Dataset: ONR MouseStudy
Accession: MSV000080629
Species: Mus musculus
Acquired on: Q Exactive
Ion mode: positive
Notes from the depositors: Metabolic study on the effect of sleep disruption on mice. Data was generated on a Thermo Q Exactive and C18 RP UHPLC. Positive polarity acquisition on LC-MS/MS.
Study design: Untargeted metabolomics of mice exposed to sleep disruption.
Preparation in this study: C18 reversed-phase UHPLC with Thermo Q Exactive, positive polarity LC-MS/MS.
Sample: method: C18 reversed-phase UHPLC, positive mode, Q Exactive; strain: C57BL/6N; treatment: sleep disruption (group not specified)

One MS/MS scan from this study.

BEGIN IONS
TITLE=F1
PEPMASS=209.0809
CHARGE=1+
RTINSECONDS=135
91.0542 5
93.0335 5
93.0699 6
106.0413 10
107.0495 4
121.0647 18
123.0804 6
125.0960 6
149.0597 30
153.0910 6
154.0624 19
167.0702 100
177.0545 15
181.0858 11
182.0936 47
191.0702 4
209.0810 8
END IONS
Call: Composition C11H13O4+; not identified further. Confidence 1.00.
Peak assignments: 209.0810 = C11H13O4+ (precursor) | 191.0702 = C11H11O3+ | 181.0858 = C10H13O3+ | 177.0545 = C10H9O3+ | 167.0702 = C9H11O3+ | 154.0624 = C8H10O3+• | 153.0910 = C9H13O2+ | 149.0597 = C9H9O2+ | 125.0960 = C8H13O+ | 123.0804 = C8H11O+ | 121.0647 = C8H9O+ | 107.0495 = C7H7O+ | 93.0699 = C7H9+ | 93.0335 = C6H5O+ | 91.0542 = C7H7+
